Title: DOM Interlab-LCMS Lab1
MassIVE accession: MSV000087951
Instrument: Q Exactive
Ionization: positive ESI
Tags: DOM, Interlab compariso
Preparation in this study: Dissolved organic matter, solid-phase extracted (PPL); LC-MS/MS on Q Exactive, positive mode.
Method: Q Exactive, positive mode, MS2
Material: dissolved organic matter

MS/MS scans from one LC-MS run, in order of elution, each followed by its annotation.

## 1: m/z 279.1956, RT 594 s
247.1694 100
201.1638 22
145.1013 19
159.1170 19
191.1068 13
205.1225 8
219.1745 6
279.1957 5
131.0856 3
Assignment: Assigned ions: 247.1694 C16H23O2+, 201.1638 C15H21+. The ion is C17H27O3+. Confidence 1.00.

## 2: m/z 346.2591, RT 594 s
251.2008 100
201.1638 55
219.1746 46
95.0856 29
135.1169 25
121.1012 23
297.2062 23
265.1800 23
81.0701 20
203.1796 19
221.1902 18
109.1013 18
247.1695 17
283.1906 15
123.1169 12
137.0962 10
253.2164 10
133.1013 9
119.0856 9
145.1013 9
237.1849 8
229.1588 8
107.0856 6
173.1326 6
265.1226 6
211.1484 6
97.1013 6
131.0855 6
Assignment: Assigned ions: 251.2008 C16H27O2+, 219.1746 C15H23O+, 201.1638 C15H21+, 95.0856 C7H11+. The ion is C18H36NO5+. Confidence 1.00.

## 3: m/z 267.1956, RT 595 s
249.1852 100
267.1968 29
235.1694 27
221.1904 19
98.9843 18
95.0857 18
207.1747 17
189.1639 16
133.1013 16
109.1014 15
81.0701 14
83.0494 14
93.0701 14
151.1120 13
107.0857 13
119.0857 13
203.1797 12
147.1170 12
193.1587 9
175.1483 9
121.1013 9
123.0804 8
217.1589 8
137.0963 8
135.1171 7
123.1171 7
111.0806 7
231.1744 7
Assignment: Main product ions: 249.1852 C16H25O2+, 235.1694 C15H23O2+, 221.1904 C15H25O+, 207.1747 C14H23O+, 189.1639 C14H21+, 95.0857 C7H11+. The ion is C16H27O3+. Confidence 1.00.

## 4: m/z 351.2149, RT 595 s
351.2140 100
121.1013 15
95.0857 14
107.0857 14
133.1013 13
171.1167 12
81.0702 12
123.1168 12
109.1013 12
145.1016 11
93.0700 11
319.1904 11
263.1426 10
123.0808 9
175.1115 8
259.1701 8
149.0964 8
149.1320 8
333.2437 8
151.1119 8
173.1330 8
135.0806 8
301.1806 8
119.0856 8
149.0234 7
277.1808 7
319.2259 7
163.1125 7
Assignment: The ion is C18H32NaO5+. This ion alone may not settle the call. Confidence 0.91.

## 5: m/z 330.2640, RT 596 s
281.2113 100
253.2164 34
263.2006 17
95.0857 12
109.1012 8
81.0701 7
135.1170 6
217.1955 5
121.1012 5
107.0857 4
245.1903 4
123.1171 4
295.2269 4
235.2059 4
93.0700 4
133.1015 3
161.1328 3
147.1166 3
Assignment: Fragment formulas: 281.2113 C17H29O3+, 263.2006 C17H27O2+, 253.2164 C16H29O2+, 95.0857 C7H11+. Ion C18H36NO4+, likely [M+NH4]+ of C18H32O4; structure open. Confidence 0.99.

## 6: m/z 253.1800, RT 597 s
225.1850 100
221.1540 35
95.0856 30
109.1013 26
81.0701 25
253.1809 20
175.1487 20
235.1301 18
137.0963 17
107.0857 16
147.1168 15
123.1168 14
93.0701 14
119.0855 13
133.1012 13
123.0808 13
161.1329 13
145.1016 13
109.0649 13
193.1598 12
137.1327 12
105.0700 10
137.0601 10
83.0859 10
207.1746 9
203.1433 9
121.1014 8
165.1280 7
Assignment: Fragments: 225.1850 C14H25O2+, 221.1540 C14H21O2+, 175.1487 C13H19+, 109.1013 C8H13+, 95.0856 C7H11+, 81.0701 C6H9+. The ion is C15H25O3+. Confidence 1.00.

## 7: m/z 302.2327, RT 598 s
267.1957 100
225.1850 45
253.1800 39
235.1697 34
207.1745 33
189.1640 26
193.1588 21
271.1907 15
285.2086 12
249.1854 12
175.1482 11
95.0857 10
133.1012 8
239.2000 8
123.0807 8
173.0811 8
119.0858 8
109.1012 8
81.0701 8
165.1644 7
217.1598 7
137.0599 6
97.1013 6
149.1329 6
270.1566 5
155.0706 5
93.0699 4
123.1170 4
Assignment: Fragments: 267.1957 C16H27O3+, 253.1800 C15H25O3+, 235.1697 C15H23O2+, 225.1850 C14H25O2+. The ion is C16H32NO4+. Confidence 1.00.

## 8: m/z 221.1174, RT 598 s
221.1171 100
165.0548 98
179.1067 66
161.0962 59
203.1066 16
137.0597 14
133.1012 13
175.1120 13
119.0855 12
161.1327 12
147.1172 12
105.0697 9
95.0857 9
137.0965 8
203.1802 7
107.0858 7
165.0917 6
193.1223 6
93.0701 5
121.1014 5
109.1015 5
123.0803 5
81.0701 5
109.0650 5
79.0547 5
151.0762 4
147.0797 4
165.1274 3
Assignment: The ion is C13H17O3+. Confidence 1.00.

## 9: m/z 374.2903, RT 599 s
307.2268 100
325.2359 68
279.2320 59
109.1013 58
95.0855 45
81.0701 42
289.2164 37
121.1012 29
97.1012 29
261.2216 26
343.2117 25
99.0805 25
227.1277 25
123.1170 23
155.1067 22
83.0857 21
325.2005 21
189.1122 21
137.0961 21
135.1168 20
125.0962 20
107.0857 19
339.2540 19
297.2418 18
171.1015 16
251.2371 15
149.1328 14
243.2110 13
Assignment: Fragment formulas: 307.2268 C19H31O3+, 279.2320 C18H31O2+, 109.1013 C8H13+. Ion C20H40NO5+, likely [M+NH4]+ of C20H36O5; structure open. Confidence 0.95.

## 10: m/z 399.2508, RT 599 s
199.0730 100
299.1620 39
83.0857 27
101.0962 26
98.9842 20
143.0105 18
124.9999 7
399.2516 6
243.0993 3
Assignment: Fragments: 299.1620 C12H28O6P+, 199.0730 C6H16O5P+, 83.0857 C6H11+. C18H39O7P, seen as [M+H]+. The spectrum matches Tri(butoxyethyl)phosphate, CCCCOCCOP(=O)(OCCOCCCC)OCCOCCCC (MSI level 2). Compound class: Organic phosphoric acids and derivatives.

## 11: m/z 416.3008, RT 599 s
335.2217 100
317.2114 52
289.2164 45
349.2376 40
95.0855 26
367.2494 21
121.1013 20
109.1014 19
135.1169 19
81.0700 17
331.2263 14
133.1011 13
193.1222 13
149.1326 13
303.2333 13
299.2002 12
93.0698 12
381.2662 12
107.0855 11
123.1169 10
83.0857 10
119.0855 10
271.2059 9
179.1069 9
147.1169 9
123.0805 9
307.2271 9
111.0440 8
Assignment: Main product ions: 335.2217 C20H31O4+, 317.2114 C20H29O3+. Ion C22H42NO6+, likely [M+NH4]+ of C22H38O6; structure open. Confidence 0.98.

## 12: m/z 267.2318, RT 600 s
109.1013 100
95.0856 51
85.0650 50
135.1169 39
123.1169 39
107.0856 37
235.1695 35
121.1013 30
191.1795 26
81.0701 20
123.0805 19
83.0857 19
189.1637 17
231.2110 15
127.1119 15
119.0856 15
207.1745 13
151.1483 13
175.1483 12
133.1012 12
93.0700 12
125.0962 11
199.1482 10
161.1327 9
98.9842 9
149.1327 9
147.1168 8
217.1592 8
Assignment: Assigned ions: 109.1013 C8H13+, 95.0856 C7H11+, 85.0650 C5H9O+. Ion C17H31O2+, likely [M+H]+ of C17H30O2; structure open. Confidence 0.79.

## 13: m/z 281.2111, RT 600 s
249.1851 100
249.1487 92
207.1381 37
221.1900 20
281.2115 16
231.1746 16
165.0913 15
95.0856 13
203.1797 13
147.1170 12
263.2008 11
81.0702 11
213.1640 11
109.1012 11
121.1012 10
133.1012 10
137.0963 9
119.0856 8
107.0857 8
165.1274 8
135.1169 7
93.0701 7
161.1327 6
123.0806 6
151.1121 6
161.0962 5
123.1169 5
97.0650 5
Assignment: Fragment formulas: 249.1851 C16H25O2+, 231.1746 C16H23O+, 221.1900 C15H25O+, 207.1381 C13H19O2+, 165.0913 C10H13O2+, 95.0856 C7H11+. The ion is C17H29O3+. Confidence 1.00.

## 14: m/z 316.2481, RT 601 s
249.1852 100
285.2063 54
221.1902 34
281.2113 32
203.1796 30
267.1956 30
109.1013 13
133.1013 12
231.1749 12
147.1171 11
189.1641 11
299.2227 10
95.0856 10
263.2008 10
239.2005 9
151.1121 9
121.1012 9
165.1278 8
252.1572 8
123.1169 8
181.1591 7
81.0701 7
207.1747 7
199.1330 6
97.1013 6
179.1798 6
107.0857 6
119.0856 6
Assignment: Fragment formulas: 285.2063 C16H29O4+, 249.1852 C16H25O2+. The ion is C17H34NO4+. Confidence 1.00.

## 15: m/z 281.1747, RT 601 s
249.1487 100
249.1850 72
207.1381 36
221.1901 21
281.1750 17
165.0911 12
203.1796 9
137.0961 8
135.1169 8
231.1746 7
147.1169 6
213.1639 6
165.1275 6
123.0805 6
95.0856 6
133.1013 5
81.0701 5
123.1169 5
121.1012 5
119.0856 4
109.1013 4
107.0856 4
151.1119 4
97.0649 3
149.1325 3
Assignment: Main product ions: 249.1487 C15H21O3+, 207.1381 C13H19O2+, 203.1796 C15H23+, 165.0911 C10H13O2+. Ion C16H25O4+, likely [M+H]+ of C16H24O4; structure open. Confidence 0.97.

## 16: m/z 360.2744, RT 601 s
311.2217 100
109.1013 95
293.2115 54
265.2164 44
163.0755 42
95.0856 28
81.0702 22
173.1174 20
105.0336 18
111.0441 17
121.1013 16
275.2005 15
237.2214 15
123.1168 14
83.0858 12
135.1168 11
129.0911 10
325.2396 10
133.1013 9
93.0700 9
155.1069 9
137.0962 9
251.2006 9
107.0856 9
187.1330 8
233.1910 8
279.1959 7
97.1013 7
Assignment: Main product ions: 311.2217 C18H31O4+, 109.1013 C8H13+. Ion C19H38NO5+, likely [M+NH4]+ of C19H34O5; structure open. Confidence 0.97.

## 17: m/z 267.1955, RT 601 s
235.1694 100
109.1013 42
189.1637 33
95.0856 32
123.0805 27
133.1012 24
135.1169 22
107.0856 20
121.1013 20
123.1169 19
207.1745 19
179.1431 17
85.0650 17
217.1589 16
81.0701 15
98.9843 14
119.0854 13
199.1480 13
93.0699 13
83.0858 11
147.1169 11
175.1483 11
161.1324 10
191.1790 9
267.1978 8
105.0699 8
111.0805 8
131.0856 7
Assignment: Peaks explained: 235.1694 C15H23O2+, 189.1637 C14H21+, 133.1012 C10H13+, 123.0805 C8H11O+, 109.1013 C8H13+, 95.0856 C7H11+. The ion is C16H27O3+. Confidence 1.00. May be an in-source fragment of 14.

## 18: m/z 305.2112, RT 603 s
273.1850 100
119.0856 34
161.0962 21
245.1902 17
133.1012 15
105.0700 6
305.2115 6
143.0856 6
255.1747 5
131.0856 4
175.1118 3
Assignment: Fragment formulas: 273.1850 C18H25O2+, 161.0962 C11H13O+, 119.0856 C9H11+. The ion is C19H29O3+. Confidence 1.00.

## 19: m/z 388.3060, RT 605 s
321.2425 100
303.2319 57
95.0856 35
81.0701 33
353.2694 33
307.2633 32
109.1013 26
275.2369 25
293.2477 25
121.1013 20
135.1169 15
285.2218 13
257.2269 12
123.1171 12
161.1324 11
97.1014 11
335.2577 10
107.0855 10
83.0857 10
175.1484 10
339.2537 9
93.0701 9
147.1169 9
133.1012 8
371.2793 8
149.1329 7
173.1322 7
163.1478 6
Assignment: Fragments: 321.2425 C20H33O3+, 303.2319 C20H31O2+, 95.0856 C7H11+. The ion is C21H42NO5+. Confidence 1.00.

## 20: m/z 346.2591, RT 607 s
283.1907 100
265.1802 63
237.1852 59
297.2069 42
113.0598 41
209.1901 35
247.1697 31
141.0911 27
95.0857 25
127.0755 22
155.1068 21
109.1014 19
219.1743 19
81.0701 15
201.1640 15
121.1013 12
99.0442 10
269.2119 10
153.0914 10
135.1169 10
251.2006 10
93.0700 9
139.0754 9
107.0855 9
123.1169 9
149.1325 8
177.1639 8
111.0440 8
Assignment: The ion is C18H36NO5+. Confidence 1.00.

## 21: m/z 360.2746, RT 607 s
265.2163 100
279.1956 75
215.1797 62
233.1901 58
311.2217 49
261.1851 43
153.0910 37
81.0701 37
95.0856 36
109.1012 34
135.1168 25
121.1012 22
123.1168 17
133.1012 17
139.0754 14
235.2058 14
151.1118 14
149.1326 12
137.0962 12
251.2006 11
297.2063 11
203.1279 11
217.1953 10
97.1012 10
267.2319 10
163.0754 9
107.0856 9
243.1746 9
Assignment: Main product ions: 279.1956 C17H27O3+, 265.2163 C17H29O2+, 215.1797 C16H23+. The ion is C19H38NO5+. Confidence 1.00.

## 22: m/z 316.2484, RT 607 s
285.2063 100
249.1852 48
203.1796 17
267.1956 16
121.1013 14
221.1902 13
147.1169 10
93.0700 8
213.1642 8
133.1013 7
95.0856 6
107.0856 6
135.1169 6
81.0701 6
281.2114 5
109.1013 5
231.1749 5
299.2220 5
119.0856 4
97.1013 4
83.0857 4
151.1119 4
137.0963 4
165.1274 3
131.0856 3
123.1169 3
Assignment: Peaks explained: 285.2063 C16H29O4+, 249.1852 C16H25O2+, 203.1796 C15H23+. The ion is C17H34NO4+. Confidence 1.00.
